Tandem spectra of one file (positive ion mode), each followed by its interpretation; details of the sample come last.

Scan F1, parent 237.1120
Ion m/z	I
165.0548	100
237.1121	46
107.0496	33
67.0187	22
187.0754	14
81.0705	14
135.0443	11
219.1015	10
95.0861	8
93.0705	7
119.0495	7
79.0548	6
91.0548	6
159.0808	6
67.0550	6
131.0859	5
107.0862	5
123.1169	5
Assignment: Likely formula C13H16O4 ([M+H]+, ion C13H17O4+). Estimated probability 0.80. Energy setting: 27.5.
Assigned peaks: 237.1121 C13H17O4+ (precursor); 219.1015 C13H15O3+; 187.0754 C12H11O2+; 165.0548 C9H9O3+; 159.0808 C11H11O+; 135.0443 C8H7O2+; 131.0859 C10H11+; 123.1169 C9H15+; 119.0495 C8H7O+; 107.0862 C8H11+; 107.0496 C7H7O+; 95.0861 C7H11+; 93.0705 C7H9+; 91.0548 C7H7+; 81.0705 C6H9+; 79.0548 C6H7+; 67.0550 C5H7+; 67.0187 C4H3O+

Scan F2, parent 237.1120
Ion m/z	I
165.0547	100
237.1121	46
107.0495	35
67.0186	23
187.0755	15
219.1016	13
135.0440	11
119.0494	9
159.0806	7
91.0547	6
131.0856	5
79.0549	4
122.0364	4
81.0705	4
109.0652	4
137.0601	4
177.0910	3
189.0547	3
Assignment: Likely formula C13H16O4 ([M+H]+, ion C13H17O4+). Estimated probability 0.80. Energy setting: 27.5.
Assigned peaks: 237.1121 C13H17O4+ (precursor); 219.1016 C13H15O3+; 187.0755 C12H11O2+; 165.0547 C9H9O3+; 159.0806 C11H11O+; 135.0440 C8H7O2+; 131.0856 C10H11+; 119.0494 C8H7O+; 109.0652 C7H9O+; 107.0495 C7H7O+; 91.0547 C7H7+; 81.0705 C6H9+; 79.0549 C6H7+; 67.0186 C4H3O+

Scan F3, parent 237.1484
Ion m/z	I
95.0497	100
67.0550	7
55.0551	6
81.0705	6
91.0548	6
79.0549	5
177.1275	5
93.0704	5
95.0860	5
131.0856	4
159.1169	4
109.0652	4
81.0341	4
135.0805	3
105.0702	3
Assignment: Ion formula C14H21O3+; adduct and structure open. Estimated probability 1.00. Energy setting: 27.5.
Assigned peaks: 177.1275 C12H17O+; 95.0860 C7H11+; 95.0497 C6H7O+; 93.0704 C7H9+; 91.0548 C7H7+; 81.0705 C6H9+; 79.0549 C6H7+; 67.0550 C5H7+; 55.0551 C4H7+

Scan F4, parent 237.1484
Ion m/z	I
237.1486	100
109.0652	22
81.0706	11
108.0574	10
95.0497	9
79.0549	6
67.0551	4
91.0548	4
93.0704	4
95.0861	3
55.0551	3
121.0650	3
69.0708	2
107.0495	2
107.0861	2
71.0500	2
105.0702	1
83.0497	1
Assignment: Ion formula C14H21O3+; adduct and structure open. Estimated probability 1.00. Energy setting: 27.5.
Assigned peaks: 237.1486 C14H21O3+ (precursor); 121.0650 C8H9O+; 109.0652 C7H9O+; 108.0574 C7H8O+•; 107.0861 C8H11+; 107.0495 C7H7O+; 105.0702 C8H9+; 95.0861 C7H11+; 95.0497 C6H7O+; 93.0704 C7H9+; 91.0548 C7H7+; 83.0497 C5H7O+; 81.0706 C6H9+; 79.0549 C6H7+; 71.0500 C4H7O+; 69.0708 C5H9+; 67.0551 C5H7+; 55.0551 C4H7+

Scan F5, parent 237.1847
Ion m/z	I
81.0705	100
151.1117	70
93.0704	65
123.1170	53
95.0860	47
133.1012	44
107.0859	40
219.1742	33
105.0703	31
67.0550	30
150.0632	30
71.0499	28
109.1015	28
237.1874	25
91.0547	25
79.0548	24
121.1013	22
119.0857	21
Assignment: Ion formula C15H25O2+; adduct and structure open. Estimated probability 1.00. Energy setting: 27.5.
Assigned peaks: 237.1874 C15H25O2+ (precursor); 219.1742 C15H23O+; 151.1117 C10H15O+; 133.1012 C10H13+; 123.1170 C9H15+; 121.1013 C9H13+; 119.0857 C9H11+; 109.1015 C8H13+; 107.0859 C8H11+; 105.0703 C8H9+; 95.0860 C7H11+; 93.0704 C7H9+; 91.0547 C7H7+; 81.0705 C6H9+; 79.0548 C6H7+; 71.0499 C4H7O+; 67.0550 C5H7+

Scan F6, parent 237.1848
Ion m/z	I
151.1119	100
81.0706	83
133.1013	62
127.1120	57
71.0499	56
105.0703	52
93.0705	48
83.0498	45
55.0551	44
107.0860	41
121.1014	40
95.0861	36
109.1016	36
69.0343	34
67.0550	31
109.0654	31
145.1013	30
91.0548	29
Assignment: Ion formula C15H25O2+; adduct and structure open. Estimated probability 1.00. Energy setting: 27.5.
Assigned peaks: 151.1119 C10H15O+; 133.1013 C10H13+; 127.1120 C8H15O+; 121.1014 C9H13+; 109.1016 C8H13+; 109.0654 C7H9O+; 107.0860 C8H11+; 105.0703 C8H9+; 95.0861 C7H11+; 93.0705 C7H9+; 91.0548 C7H7+; 83.0498 C5H7O+; 81.0706 C6H9+; 71.0499 C4H7O+; 69.0343 C4H5O+; 67.0550 C5H7+; 55.0551 C4H7+

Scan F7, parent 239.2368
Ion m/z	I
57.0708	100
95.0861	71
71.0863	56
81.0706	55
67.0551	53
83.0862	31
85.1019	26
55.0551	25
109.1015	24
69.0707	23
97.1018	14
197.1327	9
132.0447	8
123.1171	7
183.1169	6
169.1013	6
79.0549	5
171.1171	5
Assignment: Ion formula C16H31O+; adduct and structure open. Class: Fatty Acyls. Estimated probability 1.00. Energy setting: 27.5.
Assigned peaks: 123.1171 C9H15+; 109.1015 C8H13+; 97.1018 C7H13+; 95.0861 C7H11+; 85.1019 C6H13+; 83.0862 C6H11+; 81.0706 C6H9+; 79.0549 C6H7+; 71.0863 C5H11+; 69.0707 C5H9+; 67.0551 C5H7+; 57.0708 C4H9+; 55.0551 C4H7+

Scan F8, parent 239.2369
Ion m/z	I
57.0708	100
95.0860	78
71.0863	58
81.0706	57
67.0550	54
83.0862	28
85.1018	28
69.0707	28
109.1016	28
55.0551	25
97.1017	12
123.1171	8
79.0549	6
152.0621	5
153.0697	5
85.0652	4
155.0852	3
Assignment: Ion formula C16H31O+; adduct and structure open. Class: Fatty Acyls. Estimated probability 1.00. Energy setting: 27.5.
Assigned peaks: 123.1171 C9H15+; 109.1016 C8H13+; 97.1017 C7H13+; 95.0860 C7H11+; 85.1018 C6H13+; 83.0862 C6H11+; 81.0706 C6H9+; 79.0549 C6H7+; 71.0863 C5H11+; 69.0707 C5H9+; 67.0550 C5H7+; 57.0708 C4H9+; 55.0551 C4H7+

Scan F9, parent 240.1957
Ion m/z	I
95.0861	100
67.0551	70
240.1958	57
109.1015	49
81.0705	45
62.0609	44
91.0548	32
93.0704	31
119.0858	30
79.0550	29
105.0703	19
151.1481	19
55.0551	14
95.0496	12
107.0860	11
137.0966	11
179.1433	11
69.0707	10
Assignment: NAE 12:2, C14H25NO2, [M+H]+; N-acylethanolamine by its class-specific fragments. Double-bond position and branching are not determined. Energy setting: 27.5.
Assigned peaks: 240.1958 C14H26NO2+ (precursor); 179.1433 C12H19O+; 151.1481 C11H19+; 137.0966 C9H13O+; 119.0858 C9H11+; 109.1015 C8H13+; 107.0860 C8H11+; 105.0703 C8H9+; 95.0861 C7H11+; 95.0496 C6H7O+; 93.0704 C7H9+; 91.0548 C7H7+; 81.0705 C6H9+; 79.0550 C6H7+; 69.0707 C5H9+; 67.0551 C5H7+; 62.0609 C2H8NO+; 55.0551 C4H7+

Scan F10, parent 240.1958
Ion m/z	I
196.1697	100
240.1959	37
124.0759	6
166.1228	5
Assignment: Ion formula C14H26NO2+; adduct and structure open. Estimated probability 0.98. Energy setting: 27.5.
Assigned peaks: 240.1959 C14H26NO2+ (precursor); 196.1697 C12H22NO+; 166.1228 C10H16NO+; 124.0759 C7H10NO+

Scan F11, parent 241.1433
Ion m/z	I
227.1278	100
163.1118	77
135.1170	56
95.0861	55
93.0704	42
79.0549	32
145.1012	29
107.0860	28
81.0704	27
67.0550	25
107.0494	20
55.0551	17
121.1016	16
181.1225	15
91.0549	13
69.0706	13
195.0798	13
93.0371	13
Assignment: Likely formula C13H20O4 ([M+H]+, ion C13H21O4+). Estimated probability 0.96. Energy setting: 27.5.
Assigned peaks: 227.1278 C12H19O4+; 181.1225 C11H17O2+; 163.1118 C11H15O+; 145.1012 C11H13+; 135.1170 C10H15+; 121.1016 C9H13+; 107.0860 C8H11+; 107.0494 C7H7O+; 95.0861 C7H11+; 93.0704 C7H9+; 91.0549 C7H7+; 81.0704 C6H9+; 79.0549 C6H7+; 69.0706 C5H9+; 67.0550 C5H7+; 55.0551 C4H7+

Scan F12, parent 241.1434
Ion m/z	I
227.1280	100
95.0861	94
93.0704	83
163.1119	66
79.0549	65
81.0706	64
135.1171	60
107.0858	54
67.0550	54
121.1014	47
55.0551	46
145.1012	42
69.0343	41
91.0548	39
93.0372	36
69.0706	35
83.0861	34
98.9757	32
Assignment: Likely formula C13H20O4 ([M+H]+, ion C13H21O4+). Estimated probability 0.91. Energy setting: 27.5.
Assigned peaks: 227.1280 C12H19O4+; 163.1119 C11H15O+; 145.1012 C11H13+; 135.1171 C10H15+; 121.1014 C9H13+; 107.0858 C8H11+; 95.0861 C7H11+; 93.0704 C7H9+; 91.0548 C7H7+; 83.0861 C6H11+; 81.0706 C6H9+; 79.0549 C6H7+; 69.0706 C5H9+; 69.0343 C4H5O+; 67.0550 C5H7+; 55.0551 C4H7+

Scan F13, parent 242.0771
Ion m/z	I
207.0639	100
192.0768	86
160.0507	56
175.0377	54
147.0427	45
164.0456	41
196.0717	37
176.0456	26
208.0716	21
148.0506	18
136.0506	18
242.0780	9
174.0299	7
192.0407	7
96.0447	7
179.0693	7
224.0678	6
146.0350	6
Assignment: Ion formula C9H12N3O5+; adduct and structure open. Estimated probability 0.99. Energy setting: 27.5.
Assigned peaks: 242.0780 C9H12N3O5+ (precursor); 224.0678 C9H10N3O4+; 207.0639 C9H9N3O3+•; 196.0717 C8H10N3O3+; 192.0407 C8H6N3O3+; 176.0456 C8H6N3O2+; 175.0377 C8H5N3O2+•; 164.0456 C7H6N3O2+; 160.0507 C8H6N3O+; 148.0506 C7H6N3O+; 147.0427 C7H5N3O+•; 146.0350 C7H4N3O+; 136.0506 C6H6N3O+; 96.0447 C5H6NO+

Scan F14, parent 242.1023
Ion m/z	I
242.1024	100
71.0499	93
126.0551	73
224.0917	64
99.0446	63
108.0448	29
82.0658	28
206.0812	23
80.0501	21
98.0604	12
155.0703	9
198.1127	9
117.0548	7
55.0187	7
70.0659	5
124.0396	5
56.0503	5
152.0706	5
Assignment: Ion formula C11H16NO5+; adduct and structure open. Estimated probability 0.98. Energy setting: 27.5.
Assigned peaks: 242.1024 C11H16NO5+ (precursor); 224.0917 C11H14NO4+; 206.0812 C11H12NO3+; 198.1127 C10H16NO3+; 155.0703 C8H11O3+; 152.0706 C8H10NO2+; 126.0551 C6H8NO2+; 124.0396 C6H6NO2+; 117.0548 C5H9O3+; 108.0448 C6H6NO+; 99.0446 C5H7O2+; 98.0604 C5H8NO+; 82.0658 C5H8N+; 80.0501 C5H6N+; 71.0499 C4H7O+; 70.0659 C4H8N+; 56.0503 C3H6N+; 55.0187 C3H3O+

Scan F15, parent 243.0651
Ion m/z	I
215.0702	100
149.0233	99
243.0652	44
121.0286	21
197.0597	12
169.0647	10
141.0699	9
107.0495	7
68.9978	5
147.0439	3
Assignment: Likely formula C14H10O4 ([M+H]+, ion C14H11O4+). Estimated probability 0.85. Energy setting: 27.5.
Ranked candidates for C14H10O4 [M+H]+: 0.22 6-hydroxy-3-(4-hydroxyphenyl)-3H-1-benzofuran-2-one, O=C1Oc2cc(O)ccc2C1c1ccc(O)cc1; 0.78 something else
Assigned peaks: 243.0652 C14H11O4+ (precursor); 215.0702 C13H11O3+; 197.0597 C13H9O2+; 169.0647 C12H9O+; 149.0233 C8H5O3+; 141.0699 C11H9+; 121.0286 C7H5O2+; 107.0495 C7H7O+; 68.9978 C3HO2+

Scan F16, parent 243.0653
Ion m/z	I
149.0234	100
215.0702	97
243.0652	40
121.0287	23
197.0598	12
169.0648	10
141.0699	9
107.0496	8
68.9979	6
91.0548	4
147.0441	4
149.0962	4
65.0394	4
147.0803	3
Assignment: Likely formula C14H10O4 ([M+H]+, ion C14H11O4+). Estimated probability 0.85. Energy setting: 27.5.
Ranked candidates for C14H10O4 [M+H]+: 0.22 6-hydroxy-3-(4-hydroxyphenyl)-3H-1-benzofuran-2-one, O=C1Oc2cc(O)ccc2C1c1ccc(O)cc1; 0.78 something else
Assigned peaks: 243.0652 C14H11O4+ (precursor); 215.0702 C13H11O3+; 197.0598 C13H9O2+; 169.0648 C12H9O+; 149.0234 C8H5O3+; 147.0441 C9H7O2+; 141.0699 C11H9+; 121.0287 C7H5O2+; 107.0496 C7H7O+; 91.0548 C7H7+; 68.9979 C3HO2+

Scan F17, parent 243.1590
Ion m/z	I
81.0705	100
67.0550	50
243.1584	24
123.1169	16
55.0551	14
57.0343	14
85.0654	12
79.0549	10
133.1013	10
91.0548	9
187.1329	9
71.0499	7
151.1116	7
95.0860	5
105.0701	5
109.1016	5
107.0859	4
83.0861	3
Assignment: Ion formula C13H23O4+; adduct and structure open. Estimated probability 1.00. Energy setting: 27.5.
Ranked candidates for C13H22O4 [M+H]+: 0.08 O=C(CCCCCCCC1CO1)OCC1CO1 (in silico); 0.92 something else
Assigned peaks: 243.1584 C13H23O4+ (precursor); 187.1329 C10H19O3+; 151.1116 C10H15O+; 133.1013 C10H13+; 123.1169 C9H15+; 109.1016 C8H13+; 105.0701 C8H9+; 95.0860 C7H11+; 91.0548 C7H7+; 85.0654 C5H9O+; 81.0705 C6H9+; 79.0549 C6H7+; 71.0499 C4H7O+; 67.0550 C5H7+; 57.0343 C3H5O+; 55.0551 C4H7+

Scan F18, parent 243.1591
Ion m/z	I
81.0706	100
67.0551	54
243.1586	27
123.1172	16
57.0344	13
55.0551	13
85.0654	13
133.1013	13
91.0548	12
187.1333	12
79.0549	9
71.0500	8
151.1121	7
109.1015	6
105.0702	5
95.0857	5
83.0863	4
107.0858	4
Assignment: Ion formula C13H23O4+; adduct and structure open. Estimated probability 1.00. Energy setting: 27.5.
Ranked candidates for C13H22O4 [M+H]+: 0.08 O=C(CCCCCCCC1CO1)OCC1CO1 (in silico); 0.92 something else
Assigned peaks: 243.1586 C13H23O4+ (precursor); 187.1333 C10H19O3+; 151.1121 C10H15O+; 133.1013 C10H13+; 123.1172 C9H15+; 109.1015 C8H13+; 105.0702 C8H9+; 95.0857 C7H11+; 91.0548 C7H7+; 85.0654 C5H9O+; 83.0863 C6H11+; 81.0706 C6H9+; 79.0549 C6H7+; 71.0500 C4H7O+; 67.0551 C5H7+; 57.0344 C3H5O+; 55.0551 C4H7+

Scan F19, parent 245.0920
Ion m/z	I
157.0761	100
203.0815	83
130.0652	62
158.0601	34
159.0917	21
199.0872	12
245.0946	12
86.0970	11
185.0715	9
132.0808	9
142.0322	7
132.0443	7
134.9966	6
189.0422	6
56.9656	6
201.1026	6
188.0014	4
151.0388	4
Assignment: Ion formula C13H13N2O3+; adduct and structure open. Estimated probability 0.99. Energy setting: 27.5.
Ranked candidates: 0.30 CC(=O)N1C(C(=O)O)CC2(O)c3ccccc3NC12 as [M+H-H2O]+; 0.07 2-acetamido-3-(5-hydroxy-1H-indol-3-yl)propanoic acid, CC(=O)NC(Cc1c[nH]c2ccc(O)cc12)C(=O)O as [M+H-H2O]+; 0.05 2-acetamido-3-(1H-indol-3-yl)prop-2-enoic acid, CC(=O)NC(=Cc1c[nH]c2ccccc12)C(=O)O as [M+H]+; 0.04 2-acetamido-3-(1-hydroxyindol-3-yl)propanoic acid, CC(=O)NC(Cc1cn(O)c2ccccc12)C(=O)O as [M+H-H2O]+; 0.54 something else
Assigned peaks: 245.0946 C13H13N2O3+ (precursor); 203.0815 C11H11N2O2+; 201.1026 C12H13N2O+; 199.0872 C12H11N2O+; 185.0715 C11H9N2O+; 159.0917 C10H11N2+; 158.0601 C10H8NO+; 157.0761 C10H9N2+; 132.0808 C9H10N+; 132.0443 C8H6NO+; 130.0652 C9H8N+

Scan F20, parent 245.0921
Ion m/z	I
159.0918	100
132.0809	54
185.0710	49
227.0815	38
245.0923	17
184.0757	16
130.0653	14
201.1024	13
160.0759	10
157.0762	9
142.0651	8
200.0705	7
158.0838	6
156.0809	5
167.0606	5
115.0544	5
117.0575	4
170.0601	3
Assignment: Ion formula C13H13N2O3+; adduct and structure open. Estimated probability 1.00. Energy setting: 27.5.
Ranked candidates for C13H12N2O3 [M+H]+: 0.10 O=C(O)CC(=O)NC=Cc1c[nH]c2ccccc12 (in silico); 0.08 4-(1H-indol-3-yl)-2-oxopyrrolidine-3-carboxylic acid, O=C(O)C1C(=O)NCC1c1c[nH]c2ccccc12; 0.82 something else
Assigned peaks: 245.0923 C13H13N2O3+ (precursor); 227.0815 C13H11N2O2+; 201.1024 C12H13N2O+; 200.0705 C12H10NO2+; 185.0710 C11H9N2O+; 184.0757 C12H10NO+; 167.0606 C11H7N2+; 160.0759 C10H10NO+; 159.0918 C10H11N2+; 157.0762 C10H9N2+; 156.0809 C11H10N+; 142.0651 C10H8N+; 132.0809 C9H10N+; 130.0653 C9H8N+; 115.0544 C9H7+

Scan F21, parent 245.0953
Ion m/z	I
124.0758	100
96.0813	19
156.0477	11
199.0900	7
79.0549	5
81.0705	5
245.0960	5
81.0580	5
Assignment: Likely formula C10H16N2O3S ([M+H]+, ion C10H17N2O3S+). Class: Carboxylic acids and derivatives. Estimated probability 0.86. Energy setting: 27.5.
Ranked candidates for C10H16N2O3S [M+H]+: 0.16 NC(CSC1CC(=O)N2CCCC12)C(=O)O (in silico); 0.03 CCC(C)(O)C(=CC#N)SCC(N)C(=O)O; 0.81 something else
Assigned peaks: 245.0960 C10H17N2O3S+ (precursor); 199.0900 C9H15N2OS+; 156.0477 C7H10NOS+; 124.0758 C7H10NO+; 96.0813 C6H10N+; 81.0705 C6H9+; 79.0549 C6H7+

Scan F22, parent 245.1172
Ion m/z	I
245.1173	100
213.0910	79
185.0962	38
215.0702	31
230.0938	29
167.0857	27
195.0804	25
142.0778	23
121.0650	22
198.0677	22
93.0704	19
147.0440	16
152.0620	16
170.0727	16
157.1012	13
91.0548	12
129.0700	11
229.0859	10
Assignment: Ion formula C15H17O3+; adduct and structure open. Estimated probability 1.00. Energy setting: 27.5.
Assigned peaks: 245.1173 C15H17O3+ (precursor); 230.0938 C14H14O3+•; 229.0859 C14H13O3+; 215.0702 C13H11O3+; 213.0910 C14H13O2+; 198.0677 C13H10O2+•; 195.0804 C14H11O+; 185.0962 C13H13O+; 170.0727 C12H10O+•; 167.0857 C13H11+; 157.1012 C12H13+; 152.0620 C12H8+•; 147.0440 C9H7O2+; 142.0778 C11H10+•; 129.0700 C10H9+; 121.0650 C8H9O+; 93.0704 C7H9+; 91.0548 C7H7+

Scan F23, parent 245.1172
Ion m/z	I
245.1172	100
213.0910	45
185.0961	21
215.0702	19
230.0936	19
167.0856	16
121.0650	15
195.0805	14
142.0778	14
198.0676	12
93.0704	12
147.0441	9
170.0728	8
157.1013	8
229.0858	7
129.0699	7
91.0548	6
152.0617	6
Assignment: Ion formula C15H17O3+; adduct and structure open. Estimated probability 1.00. Energy setting: 27.5.
Assigned peaks: 245.1172 C15H17O3+ (precursor); 230.0936 C14H14O3+•; 229.0858 C14H13O3+; 215.0702 C13H11O3+; 213.0910 C14H13O2+; 198.0676 C13H10O2+•; 195.0805 C14H11O+; 185.0961 C13H13O+; 170.0728 C12H10O+•; 167.0856 C13H11+; 157.1013 C12H13+; 152.0617 C12H8+•; 147.0441 C9H7O2+; 142.0778 C11H10+•; 129.0699 C10H9+; 121.0650 C8H9O+; 93.0704 C7H9+; 91.0548 C7H7+

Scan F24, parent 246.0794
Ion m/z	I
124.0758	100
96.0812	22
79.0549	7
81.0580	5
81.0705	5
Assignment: Ion formula C10H16NO4S+; adduct and structure open. Estimated probability 0.97. Energy setting: 27.5.
Assigned peaks: 124.0758 C7H10NO+; 96.0812 C6H10N+; 81.0705 C6H9+; 79.0549 C6H7+

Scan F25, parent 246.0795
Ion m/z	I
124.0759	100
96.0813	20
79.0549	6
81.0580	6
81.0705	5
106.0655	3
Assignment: Ion formula C10H16NO4S+; adduct and structure open. Estimated probability 0.97. Energy setting: 27.5.
Assigned peaks: 124.0759 C7H10NO+; 96.0813 C6H10N+; 81.0705 C6H9+; 79.0549 C6H7+

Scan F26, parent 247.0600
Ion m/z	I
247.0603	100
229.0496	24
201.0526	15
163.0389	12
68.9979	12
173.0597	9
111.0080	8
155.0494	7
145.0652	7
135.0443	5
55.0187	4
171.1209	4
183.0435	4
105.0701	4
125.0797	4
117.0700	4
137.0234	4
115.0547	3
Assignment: Likely formula C13H10O5 ([M+H]+, ion C13H11O5+). Estimated probability 0.97. Energy setting: 27.5.
Ranked candidates for C13H10O5 [M+H]+: 0.14 hispidin, O=c1cc(O)cc(C=Cc2ccc(O)c(O)c2)o1; 0.06 2-[(E)-2-(3,5-dihydroxyphenyl)ethenyl]-5-hydroxypyran-4-one, O=c1cc(C=Cc2cc(O)cc(O)c2)occ1O; 0.80 something else
Assigned peaks: 247.0603 C13H11O5+ (precursor); 229.0496 C13H9O4+; 183.0435 C12H7O2+; 173.0597 C11H9O2+; 163.0389 C9H7O3+; 155.0494 C11H7O+; 145.0652 C10H9O+; 137.0234 C7H5O3+; 135.0443 C8H7O2+; 117.0700 C9H9+; 115.0547 C9H7+; 111.0080 C5H3O3+; 68.9979 C3HO2+; 55.0187 C3H3O+

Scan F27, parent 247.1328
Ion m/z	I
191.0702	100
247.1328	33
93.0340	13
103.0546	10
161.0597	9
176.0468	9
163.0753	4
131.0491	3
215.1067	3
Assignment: Ion formula C15H19O3+; adduct and structure open. Estimated probability 1.00. Energy setting: 27.5.
Assigned peaks: 247.1328 C15H19O3+ (precursor); 191.0702 C11H11O3+; 163.0753 C10H11O2+; 161.0597 C10H9O2+; 103.0546 C8H7+; 93.0340 C6H5O+

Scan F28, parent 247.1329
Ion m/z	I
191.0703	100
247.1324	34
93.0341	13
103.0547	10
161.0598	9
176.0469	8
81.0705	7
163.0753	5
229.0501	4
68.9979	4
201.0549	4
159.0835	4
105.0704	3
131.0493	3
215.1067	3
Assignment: Ion formula C15H19O3+; adduct and structure open. Estimated probability 1.00. Energy setting: 27.5.
Assigned peaks: 247.1324 C15H19O3+ (precursor); 191.0703 C11H11O3+; 163.0753 C10H11O2+; 161.0598 C10H9O2+; 103.0547 C8H7+; 93.0341 C6H5O+; 81.0705 C6H9+

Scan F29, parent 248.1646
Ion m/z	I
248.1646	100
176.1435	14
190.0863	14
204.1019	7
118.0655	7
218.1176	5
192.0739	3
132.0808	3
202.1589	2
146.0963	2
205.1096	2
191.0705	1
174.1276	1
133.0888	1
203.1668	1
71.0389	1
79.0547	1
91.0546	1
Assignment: Likely formula C15H21NO2 ([M+H]+, ion C15H22NO2+). Estimated probability 0.93. Energy setting: 27.5.
Assigned peaks: 248.1646 C15H22NO2+ (precursor); 218.1176 C13H16NO2+; 205.1096 C12H15NO2+•; 204.1019 C12H14NO2+; 202.1589 C14H20N+; 190.0863 C11H12NO2+; 176.1435 C12H18N+; 174.1276 C12H16N+; 146.0963 C10H12N+; 132.0808 C9H10N+; 118.0655 C8H8N+; 91.0546 C7H7+; 79.0547 C6H7+

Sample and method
Organism listed for the study: Artocarpus heterophyllus
MS platform: Q Exactive
Project: Reference metabolome of Artocarpus heterophyllus, several tissues, redundant spectra removed
